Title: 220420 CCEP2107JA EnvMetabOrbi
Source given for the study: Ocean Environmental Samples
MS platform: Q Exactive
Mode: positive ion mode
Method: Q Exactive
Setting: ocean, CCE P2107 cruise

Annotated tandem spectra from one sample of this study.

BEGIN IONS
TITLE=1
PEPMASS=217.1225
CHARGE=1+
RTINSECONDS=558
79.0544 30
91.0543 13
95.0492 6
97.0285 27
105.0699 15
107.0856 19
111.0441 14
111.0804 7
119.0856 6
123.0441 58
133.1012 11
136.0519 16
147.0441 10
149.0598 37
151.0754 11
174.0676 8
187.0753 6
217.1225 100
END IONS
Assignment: The ion is C14H17O2+. Estimated probability 1.00.
Peak formulas, by exact mass: 79.0544: C6H7+ | 91.0543: C7H7+ | 95.0492: C6H7O+ | 97.0285: C5H5O2+ | 105.0699: C8H9+ | 107.0856: C8H11+ | 111.0441: C6H7O2+ | 111.0804: C7H11O+ | 119.0856: C9H11+ (loss of C5H6O2) | 123.0441: C7H7O2+ (loss of C7H10) | 136.0519: C8H8O2+• | 147.0441: C9H7O2+ (loss of C5H10) | 149.0598: C9H9O2+ (loss of C5H8) | 151.0754: C9H11O2+ (loss of C5H6) | 174.0676: C11H10O2+• | 187.0753: C12H11O2+ (loss of C2H6) | 217.1225: C14H17O2+ precursor

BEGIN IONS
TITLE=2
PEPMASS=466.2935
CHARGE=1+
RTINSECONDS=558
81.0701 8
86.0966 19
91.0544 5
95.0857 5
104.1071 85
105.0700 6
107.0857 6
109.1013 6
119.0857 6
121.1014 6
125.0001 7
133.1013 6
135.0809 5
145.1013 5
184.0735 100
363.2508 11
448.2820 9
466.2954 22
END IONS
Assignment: LPC 14:1, C22H44NO7P, [M+H]+; lysophosphatidylcholine by its class-specific fragments. The chain is known only by its carbons and double bonds.
Peak formulas, by exact mass: 81.0701: C6H9+ | 86.0966: C5H12N+ | 91.0544: C7H7+ | 95.0857: C7H11+ | 104.1071: C5H14NO+ | 105.0700: C8H9+ | 107.0857: C8H11+ | 109.1013: C8H13+ | 119.0857: C9H11+ | 125.0001: C2H6O4P+ | 184.0735: C5H15NO4P+ | 448.2820: C22H43NO6P+ (loss of H2O) | 466.2954: C22H45NO7P+ precursor

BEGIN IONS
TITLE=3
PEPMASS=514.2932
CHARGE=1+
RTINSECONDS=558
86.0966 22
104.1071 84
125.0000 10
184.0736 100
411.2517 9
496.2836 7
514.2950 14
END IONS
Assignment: Fragments are those of a lysophosphatidylcholine. Mass fits LPC 18:5, C26H44NO7P, as [M+H]+.
Peak formulas, by exact mass: 86.0966: C5H12N+ | 104.1071: C5H14NO+ | 125.0000: C2H6O4P+ | 184.0736: C5H15NO4P+ | 411.2517: C19H40O7P+ | 496.2836: C26H43NO6P+ (loss of H2O) | 514.2950: C26H45NO7P+ precursor

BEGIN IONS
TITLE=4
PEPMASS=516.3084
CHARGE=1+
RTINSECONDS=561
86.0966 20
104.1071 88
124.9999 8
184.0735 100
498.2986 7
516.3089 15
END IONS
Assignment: lysophosphatidylcholine; LPC 18:4; C26H46NO7P; [M+H]+.
Peak formulas, by exact mass: 86.0966: C5H12N+ | 104.1071: C5H14NO+ | 124.9999: C2H6O4P+ | 184.0735: C5H15NO4P+ | 498.2986: C26H45NO6P+ (loss of H2O) | 516.3089: C26H47NO7P+ precursor

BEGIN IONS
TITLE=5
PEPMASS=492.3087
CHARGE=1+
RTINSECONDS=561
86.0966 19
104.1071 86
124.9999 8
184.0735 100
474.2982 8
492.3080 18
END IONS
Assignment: lysophosphatidylcholine; LPC 16:2; C24H46NO7P; [M+H]+.
Peak formulas, by exact mass: 86.0966: C5H12N+ | 104.1071: C5H14NO+ | 124.9999: C2H6O4P+ | 184.0735: C5H15NO4P+ | 474.2982: C24H45NO6P+ (loss of H2O) | 492.3080: C24H47NO7P+ precursor

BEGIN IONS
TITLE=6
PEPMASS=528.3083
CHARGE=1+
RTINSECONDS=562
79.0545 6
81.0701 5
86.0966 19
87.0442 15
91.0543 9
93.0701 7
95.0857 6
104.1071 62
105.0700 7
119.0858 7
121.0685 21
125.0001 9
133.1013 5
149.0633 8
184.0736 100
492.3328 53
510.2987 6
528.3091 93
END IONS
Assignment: [M+H]+ of LPC 19:5, C27H46NO7P (rule-based lipid annotation).
Peak formulas, by exact mass: 79.0545: C6H7+ | 81.0701: C6H9+ | 86.0966: C5H12N+ | 87.0442: C4H7O2+ | 91.0543: C7H7+ | 93.0701: C7H9+ | 95.0857: C7H11+ | 104.1071: C5H14NO+ | 105.0700: C8H9+ | 119.0858: C9H11+ | 125.0001: C2H6O4P+ | 184.0736: C5H15NO4P+ | 510.2987: C27H45NO6P+ (loss of H2O) | 528.3091: C27H47NO7P+ precursor

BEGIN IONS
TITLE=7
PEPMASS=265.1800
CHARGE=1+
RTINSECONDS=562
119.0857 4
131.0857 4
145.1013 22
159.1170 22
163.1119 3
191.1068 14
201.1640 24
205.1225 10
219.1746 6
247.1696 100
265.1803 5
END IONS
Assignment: The ion is C16H25O3+. Estimated probability 1.00.
Peak formulas, by exact mass: 131.0857: C10H11+ | 159.1170: C12H15+ | 191.1068: C12H15O2+ (loss of C4H10O) | 201.1640: C15H21+ (loss of CH2O2 + H2O) | 205.1225: C13H17O2+ (loss of C3H8O) | 219.1746: C15H23O+ (loss of CH2O2) | 247.1696: C16H23O2+ (loss of H2O) | 265.1803: C16H25O3+ precursor

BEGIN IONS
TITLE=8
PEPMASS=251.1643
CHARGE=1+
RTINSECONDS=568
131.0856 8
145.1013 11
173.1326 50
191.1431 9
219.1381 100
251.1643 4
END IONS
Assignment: Ion C15H23O3+, likely [M+H]+ of C15H22O3; structure open. Estimated probability 0.96.
Peak formulas, by exact mass: 131.0856: C10H11+ | 173.1326: C13H17+ (loss of C2H6O3) | 191.1431: C13H19O+ (loss of C2H4O2) | 219.1381: C14H19O2+ (loss of CH4O) | 251.1643: C15H23O3+ precursor
Possible structures for C15H22O3 [M+H]+ (probability): C=C1C2CCC(C)(C)C1CCC(=O)C2C(=O)OC: 0.06 | 3-(2-adamantyl)-2-(methoxymethyl)prop-2-enoic acid, COCC(=CC1C2CC3CC(C2)CC1C3)C(=O)O: 0.04 | none of these: 0.90

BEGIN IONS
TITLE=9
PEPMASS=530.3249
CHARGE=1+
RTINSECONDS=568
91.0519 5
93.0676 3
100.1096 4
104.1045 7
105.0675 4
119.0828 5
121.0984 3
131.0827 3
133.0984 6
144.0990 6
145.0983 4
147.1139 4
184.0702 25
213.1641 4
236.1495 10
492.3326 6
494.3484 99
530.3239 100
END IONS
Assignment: Not annotated.

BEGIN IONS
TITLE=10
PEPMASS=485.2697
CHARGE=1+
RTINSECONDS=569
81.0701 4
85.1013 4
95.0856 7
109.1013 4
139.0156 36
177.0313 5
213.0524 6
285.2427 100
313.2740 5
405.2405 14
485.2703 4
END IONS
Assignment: Unassigned.

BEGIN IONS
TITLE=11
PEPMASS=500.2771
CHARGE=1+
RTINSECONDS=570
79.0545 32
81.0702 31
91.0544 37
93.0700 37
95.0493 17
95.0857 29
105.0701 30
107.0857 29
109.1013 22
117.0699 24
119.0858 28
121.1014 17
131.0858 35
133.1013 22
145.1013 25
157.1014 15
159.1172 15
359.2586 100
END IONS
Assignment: Lipid: LPE 20:5 (C25H42NO7P, [M+H]+). The chain is known only by its carbons and double bonds.
Peak formulas, by exact mass: 79.0545: C6H7+ | 81.0702: C6H9+ | 91.0544: C7H7+ | 93.0700: C7H9+ | 95.0493: C6H7O+ | 95.0857: C7H11+ | 105.0701: C8H9+ | 107.0857: C8H11+ | 109.1013: C8H13+ | 117.0699: C9H9+ | 119.0858: C9H11+ | 131.0858: C10H11+ | 157.1014: C12H13+ | 159.1172: C12H15+ | 359.2586: C23H35O3+

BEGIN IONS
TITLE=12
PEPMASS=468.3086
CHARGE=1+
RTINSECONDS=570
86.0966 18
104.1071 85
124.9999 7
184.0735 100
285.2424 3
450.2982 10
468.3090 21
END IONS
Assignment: lysophosphatidylcholine; LPC 14:0; C22H46NO7P; [M+H]+.
Peak formulas, by exact mass: 86.0966: C5H12N+ | 104.1071: C5H14NO+ | 124.9999: C2H6O4P+ | 184.0735: C5H15NO4P+ | 450.2982: C22H45NO6P+ (loss of H2O) | 468.3090: C22H47NO7P+ precursor

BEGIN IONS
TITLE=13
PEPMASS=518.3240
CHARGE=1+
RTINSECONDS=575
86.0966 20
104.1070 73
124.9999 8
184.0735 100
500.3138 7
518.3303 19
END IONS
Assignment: Lipid: LPC 18:3 (C26H48NO7P, [M+H]+).
Peak formulas, by exact mass: 86.0966: C5H12N+ | 104.1070: C5H14NO+ | 124.9999: C2H6O4P+ | 184.0735: C5H15NO4P+ | 500.3138: C26H47NO6P+ (loss of H2O) | 518.3303: C26H49NO7P+ precursor

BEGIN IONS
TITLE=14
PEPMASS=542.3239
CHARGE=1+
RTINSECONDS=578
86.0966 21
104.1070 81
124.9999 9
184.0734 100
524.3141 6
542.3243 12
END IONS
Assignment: lysophosphatidylcholine; LPC 20:5; C28H48NO7P; [M+H]+. Double-bond position and branching are not determined.
Peak formulas, by exact mass: 86.0966: C5H12N+ | 104.1070: C5H14NO+ | 124.9999: C2H6O4P+ | 184.0734: C5H15NO4P+ | 524.3141: C28H47NO6P+ (loss of H2O) | 542.3243: C28H49NO7P+ precursor

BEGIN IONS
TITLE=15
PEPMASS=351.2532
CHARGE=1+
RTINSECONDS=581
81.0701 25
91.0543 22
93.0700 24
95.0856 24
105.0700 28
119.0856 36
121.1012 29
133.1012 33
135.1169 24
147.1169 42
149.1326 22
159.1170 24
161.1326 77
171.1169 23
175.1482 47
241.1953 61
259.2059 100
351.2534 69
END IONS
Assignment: The ion is C21H35O4+. Estimated probability 1.00.
Peak formulas, by exact mass: 81.0701: C6H9+ | 91.0543: C7H7+ | 93.0700: C7H9+ | 95.0856: C7H11+ | 105.0700: C8H9+ | 119.0856: C9H11+ | 135.1169: C10H15+ | 147.1169: C11H15+ | 149.1326: C11H17+ | 159.1170: C12H15+ | 161.1326: C12H17+ | 171.1169: C13H15+ | 175.1482: C13H19+ | 241.1953: C18H25+ | 259.2059: C18H27O+ (loss of C3H8O3) | 351.2534: C21H35O4+ precursor

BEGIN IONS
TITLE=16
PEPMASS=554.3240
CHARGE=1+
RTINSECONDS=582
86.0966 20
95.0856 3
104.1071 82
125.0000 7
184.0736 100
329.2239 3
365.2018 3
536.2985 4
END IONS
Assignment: Fragments are those of a lysophosphatidylcholine. Mass fits LPC 21:6, C29H48NO7P, as [M+H]+.
Peak formulas, by exact mass: 86.0966: C5H12N+ | 104.1071: C5H14NO+ | 125.0000: C2H6O4P+ | 184.0736: C5H15NO4P+

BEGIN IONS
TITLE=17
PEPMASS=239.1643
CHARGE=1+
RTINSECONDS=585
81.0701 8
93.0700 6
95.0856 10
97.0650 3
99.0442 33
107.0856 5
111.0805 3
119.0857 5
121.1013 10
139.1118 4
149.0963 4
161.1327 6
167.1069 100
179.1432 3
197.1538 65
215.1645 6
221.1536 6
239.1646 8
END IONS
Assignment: The ion is C14H23O3+. Estimated probability 0.99.
Peak formulas, by exact mass: 81.0701: C6H9+ | 93.0700: C7H9+ | 95.0856: C7H11+ | 99.0442: C5H7O2+ | 107.0856: C8H11+ | 119.0857: C9H11+ | 139.1118: C9H15O+ | 149.0963: C10H13O+ (loss of C4H10O2) | 161.1327: C12H17+ (loss of C2H6O3) | 167.1069: C10H15O2+ (loss of C4H8O) | 197.1538: C12H21O2+ (loss of C2H2O) | 221.1536: C14H21O2+ (loss of H2O) | 239.1646: C14H23O3+ precursor

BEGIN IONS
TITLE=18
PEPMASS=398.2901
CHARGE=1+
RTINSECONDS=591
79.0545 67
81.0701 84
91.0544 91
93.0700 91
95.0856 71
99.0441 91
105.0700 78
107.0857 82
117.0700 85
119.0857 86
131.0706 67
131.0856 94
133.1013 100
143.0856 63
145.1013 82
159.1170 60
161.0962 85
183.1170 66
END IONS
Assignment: Ion C22H40NO5+, likely [M+NH4]+ of C22H36O5; structure open. Estimated probability 0.89.
Peak formulas, by exact mass: 79.0545: C6H7+ | 81.0701: C6H9+ | 91.0544: C7H7+ | 93.0700: C7H9+ | 95.0856: C7H11+ | 99.0441: C5H7O2+ | 105.0700: C8H9+ | 107.0857: C8H11+ | 117.0700: C9H9+ | 119.0857: C9H11+ | 131.0706: C6H11O3+ | 131.0856: C10H11+ | 143.0856: C11H11+ | 159.1170: C12H15+ | 161.0962: C11H13O+ | 183.1170: C14H15+

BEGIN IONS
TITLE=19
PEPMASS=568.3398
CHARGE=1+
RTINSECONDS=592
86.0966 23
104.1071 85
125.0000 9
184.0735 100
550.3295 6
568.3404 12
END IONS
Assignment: Level 3: LPC 22:6 | C30H50NO7P | [M+H]+. The chain is known only by its carbons and double bonds.
Peak formulas, by exact mass: 86.0966: C5H12N+ | 104.1071: C5H14NO+ | 125.0000: C2H6O4P+ | 184.0735: C5H15NO4P+ | 550.3295: C30H49NO6P+ (loss of H2O) | 568.3404: C30H51NO7P+ precursor

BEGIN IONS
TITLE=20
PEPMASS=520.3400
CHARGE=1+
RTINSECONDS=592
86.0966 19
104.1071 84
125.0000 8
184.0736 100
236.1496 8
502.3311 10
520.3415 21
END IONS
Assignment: Fragments are those of a lysophosphatidylcholine. Mass fits LPC 18:2, C26H50NO7P, as [M+H]+. Double-bond position and branching are not determined.
Peak formulas, by exact mass: 86.0966: C5H12N+ | 104.1071: C5H14NO+ | 125.0000: C2H6O4P+ | 184.0736: C5H15NO4P+ | 502.3311: C26H49NO6P+ (loss of H2O) | 520.3415: C26H51NO7P+ precursor

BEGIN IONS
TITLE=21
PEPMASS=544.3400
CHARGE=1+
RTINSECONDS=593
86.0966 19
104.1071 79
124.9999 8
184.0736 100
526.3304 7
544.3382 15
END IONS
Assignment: Lipid: LPC 20:4 (C28H50NO7P, [M+H]+). Double-bond position and branching are not determined.
Peak formulas, by exact mass: 86.0966: C5H12N+ | 104.1071: C5H14NO+ | 124.9999: C2H6O4P+ | 184.0736: C5H15NO4P+ | 526.3304: C28H49NO6P+ (loss of H2O) | 544.3382: C28H51NO7P+ precursor

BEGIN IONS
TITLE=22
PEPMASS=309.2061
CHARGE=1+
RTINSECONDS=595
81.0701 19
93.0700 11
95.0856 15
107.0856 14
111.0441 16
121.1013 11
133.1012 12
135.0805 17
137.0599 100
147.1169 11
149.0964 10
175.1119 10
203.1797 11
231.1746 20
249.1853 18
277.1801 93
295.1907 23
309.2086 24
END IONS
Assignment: The ion is C18H29O4+. Estimated probability 0.98.
Peak formulas, by exact mass: 81.0701: C6H9+ | 93.0700: C7H9+ | 95.0856: C7H11+ | 107.0856: C8H11+ | 111.0441: C6H7O2+ | 137.0599: C8H9O2+ | 147.1169: C11H15+ | 149.0964: C10H13O+ | 175.1119: C12H15O+ | 203.1797: C15H23+ | 231.1746: C16H23O+ (loss of C2H6O3) | 249.1853: C16H25O2+ (loss of C2H4O2) | 277.1801: C17H25O3+ (loss of CH4O) | 295.1907: C17H27O4+ (loss of CH2) | 309.2086: C18H29O4+ precursor

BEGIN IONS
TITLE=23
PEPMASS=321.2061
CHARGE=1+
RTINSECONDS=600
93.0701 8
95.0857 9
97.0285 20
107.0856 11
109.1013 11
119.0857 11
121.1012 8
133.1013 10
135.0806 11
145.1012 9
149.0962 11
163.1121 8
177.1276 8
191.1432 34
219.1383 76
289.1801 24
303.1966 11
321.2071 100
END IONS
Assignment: The ion is C19H29O4+. Estimated probability 1.00.
Peak formulas, by exact mass: 93.0701: C7H9+ | 95.0857: C7H11+ | 97.0285: C5H5O2+ | 107.0856: C8H11+ | 109.1013: C8H13+ | 119.0857: C9H11+ | 149.0962: C10H13O+ | 163.1121: C11H15O+ | 177.1276: C12H17O+ | 191.1432: C13H19O+ | 219.1383: C14H19O2+ | 289.1801: C18H25O3+ (loss of CH4O) | 303.1966: C19H27O3+ (loss of H2O) | 321.2071: C19H29O4+ precursor

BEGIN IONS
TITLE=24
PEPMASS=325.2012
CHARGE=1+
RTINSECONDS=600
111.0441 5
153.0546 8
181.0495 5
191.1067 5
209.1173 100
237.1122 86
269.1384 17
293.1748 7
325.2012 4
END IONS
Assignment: Best ion formula, uncertain: C18H29O5+. Estimated probability 0.84.
Peak formulas, by exact mass: 111.0441: C6H7O2+ | 153.0546: C8H9O3+ | 181.0495: C9H9O4+ | 191.1067: C12H15O2+ | 209.1173: C12H17O3+ | 237.1122: C13H17O4+ (loss of C5H12O) | 269.1384: C14H21O5+ (loss of C4H8) | 293.1748: C17H25O4+ (loss of CH4O) | 325.2012: C18H29O5+ precursor

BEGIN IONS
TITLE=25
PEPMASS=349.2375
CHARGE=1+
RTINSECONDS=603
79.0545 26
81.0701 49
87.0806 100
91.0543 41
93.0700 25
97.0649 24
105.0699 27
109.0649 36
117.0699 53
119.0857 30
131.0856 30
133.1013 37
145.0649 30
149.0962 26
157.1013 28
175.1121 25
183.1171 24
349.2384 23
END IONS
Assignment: Ion C21H33O4+, likely [M+H]+ of C21H32O4; structure open. Estimated probability 0.88.
Peak formulas, by exact mass: 79.0545: C6H7+ | 81.0701: C6H9+ | 87.0806: C5H11O+ | 91.0543: C7H7+ | 93.0700: C7H9+ | 97.0649: C6H9O+ | 105.0699: C8H9+ | 109.0649: C7H9O+ | 117.0699: C9H9+ | 119.0857: C9H11+ | 131.0856: C10H11+ | 145.0649: C10H9O+ | 149.0962: C10H13O+ | 157.1013: C12H13+ | 175.1121: C12H15O+ | 183.1171: C14H15+ | 349.2384: C21H33O4+ precursor

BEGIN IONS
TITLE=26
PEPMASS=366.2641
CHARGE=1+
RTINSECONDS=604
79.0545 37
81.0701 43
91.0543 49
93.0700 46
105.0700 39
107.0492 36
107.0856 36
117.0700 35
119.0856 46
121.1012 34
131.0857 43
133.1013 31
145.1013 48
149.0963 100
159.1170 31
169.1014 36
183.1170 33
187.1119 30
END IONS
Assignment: Ion C21H36NO4+, likely [M+NH4]+ of C21H32O4; structure open. Estimated probability 0.99.
Peak formulas, by exact mass: 79.0545: C6H7+ | 81.0701: C6H9+ | 91.0543: C7H7+ | 93.0700: C7H9+ | 105.0700: C8H9+ | 107.0492: C7H7O+ | 107.0856: C8H11+ | 117.0700: C9H9+ | 119.0856: C9H11+ | 131.0857: C10H11+ | 149.0963: C10H13O+ | 159.1170: C12H15+ | 169.1014: C13H13+ | 183.1170: C14H15+ | 187.1119: C13H15O+

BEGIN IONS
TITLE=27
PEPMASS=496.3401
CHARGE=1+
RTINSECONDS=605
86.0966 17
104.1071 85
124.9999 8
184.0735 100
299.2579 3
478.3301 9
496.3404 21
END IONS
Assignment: LPC 16:0, C24H50NO7P, [M+H]+; lysophosphatidylcholine by its class-specific fragments. The spectrum gives chain length, not branching or attachment site.
Peak formulas, by exact mass: 86.0966: C5H12N+ | 104.1071: C5H14NO+ | 124.9999: C2H6O4P+ | 184.0735: C5H15NO4P+ | 478.3301: C24H49NO6P+ (loss of H2O) | 496.3404: C24H51NO7P+ precursor

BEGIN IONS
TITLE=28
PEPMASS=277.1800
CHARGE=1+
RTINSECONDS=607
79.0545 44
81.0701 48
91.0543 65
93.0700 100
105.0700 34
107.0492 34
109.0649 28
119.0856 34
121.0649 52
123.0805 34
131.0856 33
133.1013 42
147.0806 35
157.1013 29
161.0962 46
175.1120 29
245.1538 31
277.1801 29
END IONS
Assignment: The ion is C17H25O3+. Estimated probability 1.00.
Peak formulas, by exact mass: 79.0545: C6H7+ | 81.0701: C6H9+ | 91.0543: C7H7+ | 93.0700: C7H9+ | 105.0700: C8H9+ | 107.0492: C7H7O+ | 109.0649: C7H9O+ | 119.0856: C9H11+ | 121.0649: C8H9O+ | 123.0805: C8H11O+ | 131.0856: C10H11+ | 147.0806: C10H11O+ | 157.1013: C12H13+ | 161.0962: C11H13O+ | 175.1120: C12H15O+ | 245.1538: C16H21O2+ (loss of CH4O) | 277.1801: C17H25O3+ precursor

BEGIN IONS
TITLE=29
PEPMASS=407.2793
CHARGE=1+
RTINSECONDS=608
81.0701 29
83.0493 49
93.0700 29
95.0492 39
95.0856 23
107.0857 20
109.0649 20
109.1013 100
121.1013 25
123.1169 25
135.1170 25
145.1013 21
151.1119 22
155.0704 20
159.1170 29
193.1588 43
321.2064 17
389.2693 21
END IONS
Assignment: The ion is C24H39O5+. Estimated probability 1.00.
Peak formulas, by exact mass: 81.0701: C6H9+ | 83.0493: C5H7O+ | 93.0700: C7H9+ | 95.0492: C6H7O+ | 95.0856: C7H11+ | 107.0857: C8H11+ | 109.0649: C7H9O+ | 109.1013: C8H13+ | 123.1169: C9H15+ | 135.1170: C10H15+ | 151.1119: C10H15O+ | 155.0704: C8H11O3+ | 159.1170: C12H15+ | 193.1588: C13H21O+ | 321.2064: C19H29O4+ (loss of C5H10O) | 389.2693: C24H37O4+ (loss of H2O)
